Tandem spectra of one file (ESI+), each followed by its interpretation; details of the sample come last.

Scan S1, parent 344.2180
• [83.0861, 22] [C6H11+]
• [100.0397, 49] [C4H6NO2+]
• [100.1125, 23] [C6H14N+]
• [182.1176, 100] [C10H16NO2+]
• [182.1540, 20] [C11H20NO+]
• [199.1442, 14] [C10H19N2O2+]
• [200.1281, 24] [C10H18NO3+]
• [210.1488, 37] [C12H20NO2+]
• [309.1808, 28] [C16H25N2O4+ (loss of H2O + NH3)]
• [327.1912, 23]
Composition C16H30N3O5+; not identified further. RT = 2.7 min

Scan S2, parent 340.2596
• [69.0705, 6] [C5H9+]
• [96.0812, 24] [C6H10N+]
• [113.1077, 6] [C6H13N2+]
• [114.0917, 45] [C6H12NO+]
• [132.1021, 2] [C6H14NO2+]
• [209.1650, 10] [C12H21N2O+]
• [227.1755, 7] [C12H23N2O2+]
• [228.1595, 12] [C12H22NO3+]
• [322.2488, 4] [C18H32N3O2+ (loss of H2O)]
• [340.2593, 100] [C18H34N3O3+ precursor]
Composition C18H34N3O3+; not identified further. RT = 2.9 min

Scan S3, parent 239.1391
• [69.0705, 47] [C5H9+]
• [98.0968, 13] [C6H12N+]
• [110.0604, 15] [C6H8NO+]
• [114.0918, 18] [C6H12NO+]
• [126.0552, 26] [C6H8NO2+]
• [193.0849, 12]
• [194.1172, 16] [C11H16NO2+ (loss of CH3NO)]
• [197.1650, 28]
• [222.1127, 100] [C12H16NO3+ (loss of NH3)]
• [239.1389, 21] [C12H19N2O3+ precursor]
Ion formula probably C12H19N2O3+. RT = 2.8 min

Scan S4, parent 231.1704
• [57.0706, 15] [C4H9+]
• [84.0814, 32] [C5H10N+]
• [85.0654, 60] [C5H9O+]
• [102.0918, 50] [C5H12NO+]
• [118.0423, 11] [C8H6O+•]
• [130.0865, 77] [C6H12NO2+]
• [147.1129, 100] [C6H15N2O2+ (loss of C5H8O)]
• [185.0961, 9]
• [186.1491, 42] [C10H20NO2+ (loss of CH3NO)]
• [231.1710, 16] [C11H23N2O3+ precursor]
Ion C11H23N2O3+, likely [M+H]+ of C11H22N2O3; structure open. RT = 2.7 min

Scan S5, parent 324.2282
• [98.0605, 11] [C5H8NO+]
• [110.0604, 10] [C6H8NO+]
• [114.0916, 48] [C6H12NO+]
• [131.1180, 14] [C6H15N2O+]
• [152.1070, 90] [C9H14NO+]
• [166.1227, 5] [C10H16NO+]
• [176.1070, 28] [C11H14NO+]
• [193.1337, 9] [C11H17N2O+]
• [194.1176, 100] [C11H16NO2+]
• [324.2276, 17] [C17H30N3O3+ precursor]
Composition C17H30N3O3+; not identified further. RT = 2.8 min

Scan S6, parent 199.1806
• [55.0549, 9] [C4H7+]
• [74.0970, 31] [C4H12N+]
• [83.0861, 10] [C6H11+]
• [100.0761, 22] [C5H10NO+ (loss of C6H13N)]
• [100.1125, 63] [C6H14N+ (loss of C5H9NO)]
• [112.0760, 4] [C6H10NO+ (loss of C5H13N)]
• [117.1387, 3] [C6H17N2+ (loss of C5H6O)]
• [143.0856, 3]
• [182.1541, 13] [C11H20NO+ (loss of NH3)]
• [199.1806, 100] [C11H23N2O+ precursor]
Ion C11H23N2O+, likely [M+H]+ of C11H22N2O; structure open. RT = 2.7 min

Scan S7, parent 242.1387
• [55.0550, 6] [C4H7+]
• [73.0654, 4] [C4H9O+]
• [82.0657, 3]
• [83.0497, 4]
• [100.0761, 100] [C5H10NO+]
• [115.0756, 22] [C6H11O2+]
• [164.1071, 19] [C10H14NO+ (loss of C2H6O3)]
• [166.1226, 3]
• [192.1019, 24] [C11H14NO2+ (loss of CH6O2)]
• [214.1438, 14] [C11H20NO3+ (loss of CO)]
Composition C12H20NO4+; not identified further. RT = 2.7 min

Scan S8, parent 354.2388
• [100.0761, 11] [C5H10NO+]
• [100.1125, 26] [C6H14N+]
• [111.0443, 16] [C6H7O2+]
• [128.0708, 28] [C6H10NO2+]
• [140.0707, 11] [C7H10NO2+]
• [182.1540, 44] [C11H20NO+]
• [209.1649, 12] [C12H21N2O+]
• [210.1489, 100] [C12H20NO2+]
• [227.1754, 12] [C12H23N2O2+]
• [337.2121, 14] [C18H29N2O4+ (loss of NH3)]
Composition C18H32N3O4+; not identified further. RT = 2.7 min

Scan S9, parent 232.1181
• [72.0814, 100] [C4H10N+]
• [86.0606, 26] [C4H8NO+]
• [86.0969, 40] [C5H12N+]
• [101.0601, 78] [C5H9O2+]
• [114.0552, 31] [C5H8NO2+]
• [115.0392, 48] [C5H7O3+]
• [140.0706, 45] [C7H10NO2+ (loss of C3H8O3)]
• [168.0656, 23] [C8H10NO3+ (loss of C2H8O2)]
• [172.1331, 25]
• [200.1280, 47]
Ion C10H18NO5+, likely [M+H]+ of C10H17NO5; structure open. Class: Carboxylic acids and derivatives. RT = 2.8 min

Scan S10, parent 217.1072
• [55.0549, 15] [C4H7+]
• [83.0497, 30] [C5H7O+]
• [89.0602, 12] [C4H9O2+]
• [101.0601, 20] [C5H9O2+]
• [111.0444, 77] [C6H7O2+]
• [129.0550, 15] [C6H9O3+ (loss of C4H8O2)]
• [143.0852, 9]
• [155.0704, 100] [C8H11O3+ (loss of C2H6O2)]
• [173.0810, 59] [C8H13O4+ (loss of C2H4O)]
• [217.1065, 37] [C10H17O5+ precursor]
Ion C10H17O5+, likely [M+H]+ of C10H16O5; structure open. RT = 2.8 min.
Candidates, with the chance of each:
  0.30 Lactone G (AA-DEG), O=C1CCCCC(=O)OCCOCCO1 as [M+H]+
  0.14 bis(2-hydroxyethyl) hexanedioate, O=C(CCCCC(=O)OCCO)OCCO as [M+H-H2O]+
  0.56 something else

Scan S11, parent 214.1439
• [53.0393, 8] [C4H5+]
• [95.0496, 17] [C6H7O+]
• [100.0761, 31] [C5H10NO+]
• [105.0451, 10]
• [114.0916, 100] [C6H12NO+]
• [115.0757, 8] [C6H11O2+ (loss of C5H9NO)]
• [141.0006, 39]
• [158.0272, 18]
• [168.1021, 8] [C9H14NO2+ (loss of C2H6O)]
• [214.1422, 21] [C11H20NO3+ precursor]
Composition C11H20NO3+; not identified further. RT = 2.9 min

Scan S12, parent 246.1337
• [86.0606, 100] [C4H8NO+]
• [101.0601, 38] [C5H9O2+]
• [111.0444, 9] [C6H7O2+]
• [118.0866, 6] [C5H12NO2+]
• [150.0914, 41] [C9H12NO+ (loss of C2H8O4)]
• [152.1071, 11] [C9H14NO+ (loss of C2H6O4)]
• [178.0863, 55] [C10H12NO2+ (loss of CH8O3)]
• [196.0970, 11] [C10H14NO3+ (loss of CH6O2)]
• [200.1283, 14] [C10H18NO3+ (loss of CH2O2)]
• [228.1232, 10] [C11H18NO4+ (loss of H2O)]
Composition C11H20NO5+; not identified further. Class: Carboxylic acids and derivatives. RT = 2.8 min

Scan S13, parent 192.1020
• [82.0657, 20] [C5H8N+]
• [83.0495, 3]
• [93.0701, 3]
• [119.0860, 3]
• [121.1009, 3]
• [136.1122, 3]
• [164.1071, 100] [C10H14NO+ (loss of CO)]
• [168.9404, 3]
• [169.0352, 3]
• [192.1020, 89] [C11H14NO2+ precursor]
Composition C11H14NO2+; not identified further. Possibly an in-source product of S7. RT = 2.7 min

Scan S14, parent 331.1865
• [86.0606, 100] [C4H8NO+]
• [100.0762, 15] [C5H10NO+]
• [101.0602, 14] [C5H9O2+]
• [150.0915, 26] [C9H12NO+]
• [152.1071, 7] [C9H14NO+]
• [178.0864, 41] [C10H12NO2+]
• [196.0972, 11] [C10H14NO3+]
• [200.1284, 4] [C10H18NO3+]
• [214.1077, 4] [C10H16NO4+]
• [228.1232, 15] [C11H18NO4+]
Ion C15H27N2O6+, likely [M+H]+ of C15H26N2O6; structure open. RT = 2.9 min.
Candidates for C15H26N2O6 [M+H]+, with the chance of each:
  0.10 O=C(O)CCCNC(=O)CCCCCC(=O)NCCCC(=O)O
  0.90 something else

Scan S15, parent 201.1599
• [57.0706, 9] [C4H9+]
• [74.0971, 11] [C4H12N+]
• [85.0654, 5] [C5H9O+]
• [100.0761, 12] [C5H10NO+]
• [111.0444, 6]
• [128.0708, 10] [C6H10NO2+ (loss of C4H11N)]
• [138.1278, 2]
• [156.1384, 100] [C9H18NO+ (loss of CH3NO)]
• [166.1228, 2]
• [184.1333, 94] [C10H18NO2+ (loss of NH3)]
Composition C10H21N2O2+; not identified further. Class: Fatty Acyls. RT = 2.9 min

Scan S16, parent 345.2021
• [69.0706, 8] [C5H9+]
• [86.0606, 66] [C4H8NO+]
• [87.0446, 7] [C4H7O2+]
• [96.0813, 8] [C6H10N+]
• [104.0711, 16] [C4H10NO2+]
• [114.0917, 100] [C6H12NO+]
• [182.1178, 16] [C10H16NO2+]
• [200.1283, 82] [C10H18NO3+]
• [217.1551, 6] [C10H21N2O3+]
• [224.1285, 9] [C12H18NO3+]
Ion C16H29N2O6+, likely [M+H]+ of C16H28N2O6; structure open. Class: Carboxylic acids and derivatives. RT = 2.9 min.
Candidates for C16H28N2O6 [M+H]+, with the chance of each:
  0.17 O=C(O)CCCCC(=O)NCCCCCC(=O)NCCCC(=O)O (in silico)
  0.83 something else

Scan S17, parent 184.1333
• [57.0706, 28] [C4H9+]
• [74.0971, 12] [C4H12N+]
• [82.0657, 3]
• [83.0497, 3]
• [85.0654, 5] [C5H9O+ (loss of C5H9NO)]
• [100.0761, 6] [C5H10NO+ (loss of C5H8O)]
• [111.0444, 3]
• [138.1279, 6] [C9H16N+ (loss of CH2O2)]
• [156.1384, 100] [C9H18NO+ (loss of CO)]
• [184.1333, 14] [C10H18NO2+ precursor]
Composition C10H18NO2+; not identified further. RT = 2.9 min

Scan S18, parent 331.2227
• [74.0971, 35] [C4H12N+]
• [100.0761, 72] [C5H10NO+]
• [101.0602, 19] [C5H9O2+]
• [114.0916, 100] [C6H12NO+]
• [118.0865, 19] [C5H12NO2+]
• [186.1491, 27] [C10H20NO2+]
• [213.1603, 10] [C11H21N2O2+]
• [214.1438, 66] [C11H20NO3+]
• [231.1703, 37] [C11H23N2O3+]
• [313.2122, 46] [C16H29N2O4+ (loss of H2O)]
Ion C16H31N2O5+, likely [M+H]+ of C16H30N2O5; structure open. RT = 2.8 min

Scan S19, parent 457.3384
• [74.0971, 21] [C4H12N+]
• [83.0862, 9] [C6H11+]
• [100.0397, 11] [C4H6NO2+]
• [100.1125, 100] [C6H14N+]
• [182.1178, 46] [C10H16NO2+]
• [209.1648, 25] [C12H21N2O+]
• [214.1436, 21] [C11H20NO3+]
• [227.1763, 14] [C12H23N2O2+]
• [425.3131, 14] [C22H41N4O4+ (loss of CH4O)]
• [457.3387, 99] [C23H45N4O5+ precursor]
Ion C23H45N4O5+, likely [M+H]+ of C23H44N4O5; structure open. Class: Carboxylic acids and derivatives. RT = 2.9 min.
Candidates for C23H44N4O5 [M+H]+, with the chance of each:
  0.16 COC(=O)CCC(=O)NCCCCCCNC(=O)CCCCC(=O)NCCCCCCN (in silico)
  0.84 something else

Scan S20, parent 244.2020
• [69.0705, 5] [C5H9+]
• [96.0813, 7] [C6H10N+]
• [100.1125, 18] [C6H14N+]
• [112.0762, 4]
• [114.0917, 100] [C6H12NO+]
• [115.0948, 3]
• [131.1182, 4] [C6H15N2O+]
• [209.1654, 5] [C12H21N2O+ (loss of H2O + NH3)]
• [227.1754, 9] [C12H23N2O2+ (loss of NH3)]
• [244.2023, 13] [C12H26N3O2+ precursor]
Composition C12H26N3O2+; not identified further. RT = 2.8 min

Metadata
Source given for the study: environmental samples
MS platform: Q Exactive HF
Preparation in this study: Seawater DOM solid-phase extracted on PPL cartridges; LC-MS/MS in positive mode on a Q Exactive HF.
This injection: setting: incubation experiment E1; method: LC-MS/MS positive mode, Q Exactive HF; extract: PPL solid-phase extraction; material: seawater dissolved organic matter
Title: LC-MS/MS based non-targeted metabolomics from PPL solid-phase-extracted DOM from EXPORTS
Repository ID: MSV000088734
